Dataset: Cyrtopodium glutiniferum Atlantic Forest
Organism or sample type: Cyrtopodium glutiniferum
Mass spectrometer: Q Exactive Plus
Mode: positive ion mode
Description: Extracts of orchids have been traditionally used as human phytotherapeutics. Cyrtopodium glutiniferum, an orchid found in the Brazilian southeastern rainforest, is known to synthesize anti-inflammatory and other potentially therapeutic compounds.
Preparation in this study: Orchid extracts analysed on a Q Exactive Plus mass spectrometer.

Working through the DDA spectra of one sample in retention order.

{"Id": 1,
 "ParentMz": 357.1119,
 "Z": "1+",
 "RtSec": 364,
 "peaks": [[357.112, 2301, "C15H21N2O6S+ (precursor)"], [317.121, 305], [252.073, 517], [251.070, 5146, "C8H15N2O5S+"], [234.044, 580, "C8H12NO5S+"], [228.069, 776, "C10H14NO3S+"], [188.038, 710, "C7H10NO3S+"], [142.033, 529, "C6H8NOS+"], [130.050, 1797, "C5H8NO3+"], [122.028, 5259, "C3H8NO2S+"], [108.053, 811], [107.050, 10000, "C7H7O+"], [105.001, 472, "C3H5O2S+"], [84.045, 2313, "C4H6NO+"], [76.022, 628, "C2H6NS+"]]}
ID: Ion C15H21N2O6S+, likely [M+H]+ of C15H20N2O6S; structure open. Class: Carboxylic acids and derivatives.

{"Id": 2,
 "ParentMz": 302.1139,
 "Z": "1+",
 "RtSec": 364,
 "peaks": [[302.114, 10000, "C15H16N3O4+ (precursor)"], [286.091, 1010], [285.088, 4568, "C15H13N2O4+ loss of NH3"], [257.092, 1655, "C14H13N2O3+ loss of CH3NO"], [256.108, 1104, "C14H14N3O2+ loss of CH2O2"], [241.098, 857, "C14H13N2O2+ loss of CH3NO2"], [240.085, 555], [239.082, 2426, "C14H11N2O2+ loss of CH5NO2"], [232.080, 498], [231.077, 2303, "C12H11N2O3+ loss of C3H5NO"], [213.066, 446, "C12H9N2O2+ loss of C3H7NO2"], [211.087, 1472, "C13H11N2O+ loss of C2H5NO3"], [187.087, 1249, "C11H11N2O+"], [185.071, 2461, "C11H9N2O+"], [175.086, 793, "C10H11N2O+"], [169.061, 1691, "C7H9N2O3+"], [160.076, 1630, "C10H10NO+"], [158.061, 2341, "C10H8NO+"], [158.045, 1159, "C6H8NO4+"], [157.061, 2737, "C6H9N2O3+"], [146.060, 2651, "C9H8NO+"], [140.035, 1049, "C6H6NO3+"], [132.081, 522, "C9H10N+"], [132.045, 841, "C8H6NO+"], [130.066, 1628, "C9H8N+"], [130.051, 648, "C5H8NO3+"], [129.067, 418, "C5H9N2O2+"], [125.071, 1781, "C6H9N2O+"], [124.040, 558, "C6H6NO2+"], [113.060, 496, "C6H9O2+"], [112.040, 1888, "C5H6NO2+"], [108.045, 1334, "C6H6NO+"], [107.050, 628, "C7H7O+"], [100.040, 649, "C4H6NO2+"], [85.029, 1656, "C4H5O2+"], [84.045, 2083, "C4H6NO+"]]}
ID: Ion formula C15H16N3O4+; adduct and structure open.

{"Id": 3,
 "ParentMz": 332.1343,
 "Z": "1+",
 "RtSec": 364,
 "peaks": [[287.139, 369], [226.108, 635, "C11H16NO4+"], [210.113, 851, "C11H16NO3+"], [173.045, 369], [154.058, 307], [153.055, 4697, "C8H9O3+"], [135.081, 326], [135.044, 1589, "C8H7O2+"], [127.039, 692, "C6H7O3+"], [123.044, 3000, "C7H7O2+"], [109.029, 623, "C6H5O2+"], [108.053, 752], [107.050, 10000, "C7H7O+"], [104.071, 2637], [98.985, 530], [97.029, 324], [87.045, 651, "C4H7O2+"], [86.097, 378], [86.061, 411], [85.029, 1122, "C4H5O2+"], [84.081, 413], [81.034, 302], [69.034, 374]]}
ID: Ion formula C14H22NO8+; adduct and structure open.

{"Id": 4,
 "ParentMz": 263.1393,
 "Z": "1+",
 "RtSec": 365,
 "peaks": [[263.139, 4148, "C14H19N2O3+ (precursor)"], [246.113, 1625, "C14H16NO3+ loss of NH3"], [246.076, 682], [245.128, 487], [245.092, 320], [218.082, 793, "C12H12NO3+ loss of C2H7N"], [189.074, 573], [188.071, 2537, "C11H10NO2+ loss of C3H9NO"], [170.061, 305], [157.134, 3274], [150.055, 927, "C8H8NO2+"], [146.061, 2375, "C9H8NO+"], [144.081, 869, "C10H10N+"], [141.111, 773], [140.107, 10000, "C8H14NO+"], [137.060, 705, "C8H9O2+"], [132.081, 2363, "C9H10N+"], [132.066, 680, "C5H10NO3+"], [127.039, 796, "C6H7O3+"], [123.044, 734, "C7H7O2+"], [121.065, 1092, "C8H9O+"], [114.056, 469, "C5H8NO2+"], [112.076, 1013, "C6H10NO+"], [111.044, 314], [107.050, 5786, "C7H7O+"], [101.024, 1379, "C4H5O3+"], [97.029, 685, "C5H5O2+"], [91.055, 872, "C7H7+"], [86.097, 918, "C5H12N+"], [86.061, 605, "C4H8NO+"], [85.065, 476, "C5H9O+"], [85.029, 1353, "C4H5O2+"], [84.081, 312], [81.034, 698, "C5H5O+"], [70.066, 618, "C4H8N+"], [69.034, 781, "C4H5O+"]]}
ID: Ion formula C14H19N2O3+; adduct and structure open.

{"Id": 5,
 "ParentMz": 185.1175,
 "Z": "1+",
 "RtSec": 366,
 "peaks": [[185.118, 3347, "C10H17O3+ (precursor)"], [168.111, 667], [167.107, 4209, "C10H15O2+ loss of H2O"], [167.082, 406], [149.097, 2014, "C10H13O+ loss of 2 H2O"], [149.071, 468], [140.116, 709], [139.112, 5029, "C9H15O+ loss of CH2O2"], [131.086, 1152, "C10H11+ loss of 3 H2O"], [126.100, 1105], [126.055, 519], [125.097, 7217, "C8H13O+ loss of C2H4O2"], [125.060, 2036, "C7H9O2+ loss of C3H8O"], [123.081, 500, "C8H11O+ loss of C2H6O2"], [122.105, 608], [121.102, 3706], [115.040, 1152, "C5H7O3+ loss of C5H10"], [114.063, 871], [113.060, 10000, "C6H9O2+ loss of C4H8O"], [111.045, 429, "C6H7O2+ loss of C4H10O"], [107.086, 3772, "C8H11+ loss of C2H6O3"], [105.070, 488, "C8H9+ loss of C2H8O3"], [99.045, 419, "C5H7O2+ loss of C5H10O"], [97.065, 3997, "C6H9O+ loss of C4H8O2"], [95.086, 1144, "C7H11+ loss of C3H6O3"], [93.071, 2430, "C7H9+ loss of C3H8O3"], [87.045, 4084, "C4H7O2+ loss of C6H10O"], [85.065, 397, "C5H9O+"], [83.050, 581, "C5H7O+"], [81.071, 729, "C6H9+"], [79.055, 1748, "C6H7+"], [71.050, 1969, "C4H7O+"], [69.071, 1719, "C5H9+"], [67.055, 837, "C5H7+"], [55.055, 1069, "C4H7+"], [55.019, 674]]}
ID: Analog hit: 3-hydroxy-4-decenoic acid | CCCCCC=CC(O)CC(=O)O | [M+H-H2O]+ | delta +15.9949 | +O. That gives C10H17O3+. The formula is firmer than the structure.

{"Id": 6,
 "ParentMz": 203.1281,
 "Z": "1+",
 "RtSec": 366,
 "peaks": [[185.118, 4138, "C10H17O3+ loss of H2O"], [167.107, 5190, "C10H15O2+ loss of 2 H2O"], [150.100, 732], [149.097, 3423, "C10H13O+ loss of 3 H2O"], [144.066, 2062], [143.070, 825, "C7H11O3+ loss of C3H8O"], [139.112, 4973, "C9H15O+ loss of CH2O2 + H2O"], [138.055, 769], [131.085, 2319, "C10H11+ loss of H8O4"], [126.055, 2250], [125.097, 7280, "C8H13O+ loss of C2H6O3"], [125.060, 3789, "C7H9O2+ loss of C3H10O2"], [121.102, 7119, "C9H13+ loss of CH6O4"], [115.039, 773, "C5H7O3+ loss of C5H12O"], [114.063, 739], [113.060, 10000, "C6H9O2+ loss of C4H10O2"], [111.044, 3694, "C6H7O2+ loss of C4H12O2"], [108.045, 954], [107.086, 7402, "C8H11+ loss of C2H8O4"], [98.060, 808], [97.076, 765], [97.065, 4312, "C6H9O+"], [97.029, 1624, "C5H5O2+"], [95.086, 932, "C7H11+"], [93.070, 2517, "C7H9+"], [87.045, 3970, "C4H7O2+"], [85.065, 1016, "C5H9O+"], [85.029, 6021, "C4H5O2+"], [84.045, 6313], [83.050, 1004, "C5H7O+"], [81.071, 947, "C6H9+"], [79.055, 2076, "C6H7+"], [71.050, 2415, "C4H7O+"], [69.070, 2009, "C5H9+"], [67.055, 2727, "C5H7+"], [55.055, 1597, "C4H7+"]]}
ID: Ion formula C10H19O4+; adduct and structure open.

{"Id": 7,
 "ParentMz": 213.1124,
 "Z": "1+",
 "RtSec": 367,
 "peaks": [[213.112, 10000, "C11H17O4+ (precursor)"], [198.035, 261], [196.097, 464], [196.061, 279], [195.101, 403], [185.072, 425], [182.082, 212], [178.050, 476], [177.091, 270], [170.090, 419], [169.086, 2891, "C9H13O3+ loss of C2H4O"], [168.102, 222], [167.071, 219], [165.055, 256], [153.054, 203], [152.079, 442], [151.076, 5088, "C9H11O2+ loss of C2H6O2"], [151.040, 475, "C8H7O3+ loss of C3H10O"], [150.091, 216], [149.096, 233], [126.063, 670], [125.060, 6802, "C7H9O2+ loss of C4H8O2"], [123.081, 549, "C8H11O+ loss of C3H6O3"], [111.044, 200], [110.069, 306], [109.065, 2852, "C7H9O+"], [95.086, 331, "C7H11+"], [95.050, 1067, "C6H7O+"], [88.076, 451], [85.029, 316, "C4H5O2+"], [81.071, 429, "C6H9+"], [79.055, 291, "C6H7+"], [70.066, 444], [69.034, 1451, "C4H5O+"], [67.055, 251], [67.019, 576, "C4H3O+"]]}
ID: Ion C11H17O4+, likely [M+H]+ of C11H16O4; structure open.

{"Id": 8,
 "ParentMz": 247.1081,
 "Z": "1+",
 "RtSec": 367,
 "peaks": [[247.108, 3386, "C13H15N2O3+ (precursor)"], [230.127, 1147], [230.101, 745], [229.097, 4551], [202.107, 2776], [201.102, 1904], [187.061, 1171], [183.092, 1161, "C12H11N2+ loss of CH2O2 + H2O"], [156.081, 783, "C11H10N+ loss of C2H5NO3"], [145.085, 974], [145.049, 743], [144.081, 6465, "C10H10N+"], [130.066, 1753, "C9H8N+"], [128.042, 720], [127.039, 10000, "C6H7O3+"], [125.096, 743], [114.092, 1058], [109.029, 6714, "C6H5O2+"], [107.050, 887, "C7H7O+"], [106.050, 7598, "C3H8NO3+"], [102.056, 8159, "C4H8NO2+"], [99.045, 2042, "C5H7O2+"], [97.102, 891], [97.029, 5361, "C5H5O2+"], [88.040, 1183, "C3H6NO2+"], [86.097, 3425], [85.065, 5352, "C5H9O+"], [85.029, 8003, "C4H5O2+"], [81.034, 6597, "C5H5O+"], [74.061, 3767, "C3H8NO+"], [71.050, 840, "C4H7O+"], [70.066, 3447, "C4H8N+"], [69.034, 4177, "C4H5O+"], [60.045, 2452, "C2H6NO+"], [57.071, 4185, "C4H9+"], [56.050, 2090, "C3H6N+"]]}
ID: Ion C13H15N2O3+, likely [M+H]+ of C13H14N2O3; structure open.

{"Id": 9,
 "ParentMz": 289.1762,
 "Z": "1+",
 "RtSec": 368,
 "peaks": [[272.187, 370], [271.162, 256], [253.145, 275], [243.114, 280], [235.133, 751], [147.077, 296], [137.060, 205], [131.090, 844], [130.087, 10000, "C6H12NO2+"], [130.050, 621, "C5H8NO3+"], [127.040, 392], [124.076, 241], [121.065, 275], [119.086, 245], [109.065, 538, "C7H9O+"], [109.029, 257], [107.086, 220], [107.050, 512, "C7H7O+"], [105.070, 233], [99.045, 237], [97.065, 269], [97.029, 234], [95.086, 261], [93.071, 279], [87.045, 264], [85.029, 247], [84.081, 3354, "C5H10N+"], [84.045, 259], [81.071, 334], [81.034, 327], [79.055, 268], [72.082, 334], [71.050, 374], [70.066, 230], [69.071, 334], [67.055, 228]]}
ID: Ion C13H25N2O5+, likely [M+H]+ of C13H24N2O5; structure open. Class: Carboxylic acids and derivatives.

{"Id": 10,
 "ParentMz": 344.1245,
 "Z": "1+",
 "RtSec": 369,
 "peaks": [[344.125, 10000, "C17H18N3O5+ (precursor)"], [327.201, 132], [327.119, 146], [326.114, 486, "C17H16N3O4+ loss of H2O"], [313.108, 196], [299.122, 1011], [298.119, 4534, "C16H16N3O3+ loss of CH2O2"], [281.111, 439], [280.109, 2355, "C16H14N3O2+ loss of CH2O2 + H2O"], [270.124, 169], [206.056, 191], [191.071, 219], [161.060, 406, "C10H9O2+"], [156.077, 210], [145.065, 193], [136.051, 2068, "C6H6N3O+"], [120.081, 130], [120.056, 273, "C6H6N3+"], [118.074, 179], [117.070, 1774, "C9H9+"], [115.055, 225], [111.075, 351], [111.056, 246, "C5H7N2O+"], [110.072, 6055, "C5H8N3+"], [107.050, 144], [95.061, 334, "C5H7N2+"], [93.045, 159], [91.055, 301, "C7H7+"], [83.061, 196], [70.066, 163]]}
ID: Ion C17H18N3O5+, likely [M+H]+ of C17H17N3O5; structure open. Class: Carboxylic acids and derivatives.

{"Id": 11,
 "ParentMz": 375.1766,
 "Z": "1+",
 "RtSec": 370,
 "peaks": [[375.177, 1218, "C16H27N2O8+ (precursor)"], [330.145, 282], [190.108, 1506, "C8H16NO4+"], [186.076, 1516, "C8H12NO4+"], [169.069, 278], [168.066, 2571, "C8H10NO3+"], [144.102, 1426, "C7H14NO2+"], [144.066, 1792, "C6H10NO3+"], [139.059, 751], [138.055, 10000, "C7H8NO2+"], [137.060, 500, "C8H9O2+"], [127.059, 253], [127.039, 275], [126.055, 3669, "C6H8NO2+"], [109.076, 242], [109.029, 394], [98.061, 875, "C5H8NO+"], [97.029, 336], [96.045, 1273, "C5H6NO+"], [84.045, 2515, "C4H6NO+"], [81.034, 257], [72.082, 791, "C4H10N+"], [69.034, 210]]}
ID: Ion formula probably C16H27N2O8+.

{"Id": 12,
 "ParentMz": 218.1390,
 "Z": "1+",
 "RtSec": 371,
 "peaks": [[203.144, 9217], [201.128, 5361], [201.102, 2222], [200.128, 2444, "C10H18NO3+ loss of H2O"], [200.071, 3212], [183.118, 2526], [183.102, 10000, "C10H15O3+ loss of H2O + NH3"], [176.071, 4040], [174.103, 2367], [173.133, 3648], [172.076, 2611], [165.092, 5708, "C10H13O2+ loss of 2 H2O + NH3"], [159.117, 5906], [159.080, 2374], [158.060, 2491], [147.081, 3556, "C10H11O+ loss of H9NO3"], [145.101, 4462], [144.081, 2229], [137.096, 6989, "C9H13O+ loss of CH7NO3"], [133.101, 2798], [131.086, 3353], [123.081, 2219, "C8H11O+ loss of C2H9NO3"], [119.086, 6982, "C9H11+ loss of CH9NO4"], [117.070, 3062, "C9H9+"], [107.049, 2326, "C7H7O+"], [105.070, 5507, "C8H9+"], [99.045, 4390, "C5H7O2+"], [95.086, 2745, "C7H11+"], [95.050, 3266, "C6H7O+"], [93.070, 4111, "C7H9+"], [91.055, 3445, "C7H7+"], [86.097, 2493], [85.029, 4860, "C4H5O2+"], [81.071, 3518, "C6H9+"], [81.034, 5232, "C5H5O+"], [71.086, 2851, "C5H11+"]]}
ID: Ion formula C10H20NO4+; adduct and structure open.

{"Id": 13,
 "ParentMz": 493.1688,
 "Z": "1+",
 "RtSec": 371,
 "peaks": [[493.170, 10000, "C22H30NaO11+ (precursor)"], [266.077, 714, "C11H15NaO6+•"], [206.051, 632], [205.048, 6743, "C9H10NaO4+"], [137.060, 179], [86.097, 222], [70.066, 263]]}
ID: Ion C22H30NaO11+, likely [M+Na]+ of C22H30O11; structure open.
Possible structures for C22H30O11 [M+Na]+ (probability): COc1cc(C(O)C(CO)Oc2c(OC)cc(C(O)C(O)CO)cc2OC)cc(OC)c1O (in silico): 18%; none of these: 82%

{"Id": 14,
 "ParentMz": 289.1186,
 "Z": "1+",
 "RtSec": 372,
 "peaks": [[289.119, 10000, "C15H17N2O4+ (precursor)"], [272.111, 271], [271.108, 1103, "C15H15N2O3+ loss of H2O"], [262.108, 244], [244.117, 2472], [243.113, 9204, "C14H15N2O2+ loss of CH2O2"], [243.087, 496], [242.082, 2158, "C14H12NO3+ loss of CH5NO"], [229.098, 273], [215.092, 200], [214.087, 663, "C13H12NO2+ loss of C2H5NO2"], [212.071, 201], [202.087, 480, "C12H12NO2+ loss of C3H5NO2"], [135.044, 205], [134.096, 286], [94.065, 224]]}
ID: Ion C15H17N2O4+, likely [M+H]+ of C15H16N2O4; structure open.
Possible structures for C15H16N2O4 [M+H]+ (probability): C=C1C2=C(C(=O)C(C)=C(OC)C2=O)N2CC3C(N3C)C12O: 6%; O=C1CNC2(O)C3Cc4ccc(O)c5c4C2(CCN3)C1O5: 4%; none of these: 90%

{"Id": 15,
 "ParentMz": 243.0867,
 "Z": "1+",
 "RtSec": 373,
 "peaks": [[226.105, 576], [226.080, 785], [225.076, 4783, "C11H13O5+ loss of H2O"], [211.060, 1010, "C10H11O5+ loss of CH4O"], [207.100, 587], [198.113, 599], [198.091, 623], [195.066, 1179, "C10H11O4+ loss of CH4O2"], [193.050, 1683, "C10H9O4+ loss of CH6O2"], [184.068, 548], [183.066, 4873, "C9H11O4+ loss of C2H4O2"], [181.048, 522], [180.042, 2986, "C9H8O4+•"], [165.055, 1091, "C9H9O3+ loss of C2H6O3"], [163.039, 1071, "C9H7O3+ loss of C2H8O3"], [156.074, 499], [155.071, 5718, "C8H11O3+ loss of C3H4O3"], [154.063, 500], [151.076, 2112, "C9H11O2+ loss of C2H4O4"], [140.047, 2920, "C7H8O3+•"], [137.060, 1069, "C8H9O2+"], [133.029, 704, "C8H5O2+"], [124.048, 1074], [123.117, 892], [123.045, 10000, "C7H7O2+"], [109.065, 616, "C7H9O+"], [107.050, 4558, "C7H7O+"], [102.092, 2585], [96.053, 731], [95.050, 8662, "C6H7O+"], [91.055, 723, "C7H7+"], [81.071, 758, "C6H9+"], [81.034, 574, "C5H5O+"], [67.055, 856, "C5H7+"], [61.029, 1642, "C2H5O2+"], [53.039, 545, "C4H5+"]]}
ID: Ion C11H15O6+, likely [M+H]+ of C11H14O6; structure open.
Possible structures for C11H14O6 [M+H]+ (probability): methyl 2-hydroxy-2-(4-hydroxy-3,5-dimethoxyphenyl)acetate, COC(=O)C(O)c1cc(OC)c(O)c(OC)c1: 14%; COc1cc(C=O)cc(OC)c1OCOCO (in silico): 3%; none of these: 83%

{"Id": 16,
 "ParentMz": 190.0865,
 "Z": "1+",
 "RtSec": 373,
 "peaks": [[190.087, 10000, "C11H12NO2+ (precursor)"], [173.133, 320], [173.079, 344], [173.024, 182], [172.076, 2771, "C11H10NO+ loss of H2O"], [163.112, 149], [163.075, 169, "C10H11O2+ loss of HCN"], [162.091, 386, "C10H12NO+ loss of CO"], [162.056, 134, "C9H8NO2+ loss of C2H4"], [150.027, 129], [149.024, 773], [146.097, 195, "C10H12N+ loss of CO2"], [146.060, 179, "C9H8NO+ loss of C2H4O"], [145.101, 350], [145.066, 122, "C10H9O+ loss of CH3NO"], [144.102, 518], [144.082, 209, "C10H10N+ loss of CH2O2"], [134.060, 257, "C8H8NO+ loss of C3H4O"], [133.102, 407], [131.086, 492, "C10H11+ loss of CHNO2"], [131.050, 175, "C9H7O+ loss of C2H5NO"], [122.061, 812, "C7H8NO+ loss of C4H4O"], [121.102, 197], [121.029, 175, "C7H5O2+ loss of C4H7N"], [119.086, 186, "C9H11+ loss of C2HNO2"], [117.070, 210, "C9H9+ loss of C2H3NO2"], [109.102, 137], [107.086, 312, "C8H11+ loss of C3HNO2"], [105.070, 175, "C8H9+ loss of C3H3NO2"], [103.055, 122, "C8H7+ loss of C3H5NO2"], [96.045, 204, "C5H6NO+ loss of C6H6O"], [93.071, 131, "C7H9+ loss of C4H3NO2"], [91.055, 196, "C7H7+ loss of C4H5NO2"], [81.034, 197, "C5H5O+"], [72.082, 589], [69.034, 1760, "C4H5O+"]]}
ID: Ion formula C11H12NO2+; adduct and structure open.

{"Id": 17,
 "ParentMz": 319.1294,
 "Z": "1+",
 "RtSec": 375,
 "peaks": [[319.130, 2114, "C16H19N2O5+ (precursor)"], [302.103, 379], [301.118, 397], [211.087, 404, "C13H11N2O+"], [202.108, 306], [194.118, 3340, "C11H16NO2+"], [173.093, 571, "C7H13N2O3+"], [138.055, 342], [137.060, 440, "C8H9O2+"], [127.040, 2372, "C6H7O3+"], [120.081, 324], [107.050, 5518, "C7H7O+"], [98.061, 515, "C5H8NO+"], [88.076, 10000, "C4H10NO+"], [70.066, 1276, "C4H8N+"]]}
ID: Ion formula C16H19N2O5+; adduct and structure open.

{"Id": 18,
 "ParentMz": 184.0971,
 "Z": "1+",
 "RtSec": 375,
 "peaks": [[184.097, 979, "C9H14NO3+ (precursor)"], [167.091, 1431], [166.087, 10000, "C9H12NO2+ loss of H2O"], [149.071, 384], [139.095, 815], [138.092, 6396, "C8H12NO+ loss of CH2O2"], [125.097, 214], [124.048, 210], [121.076, 206], [113.060, 233], [110.097, 468, "C7H12N+ loss of C2H2O3"], [107.086, 229], [95.086, 989], [93.071, 240, "C7H9+ loss of C2H5NO3"]]}
ID: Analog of Terrein (CCCC1CC(=O)C(=O)C1=O); mass difference +29.0265, +CH3N. Ion C9H14NO3+, neutral C9H13NO3. Treat the relationship as a lead only.
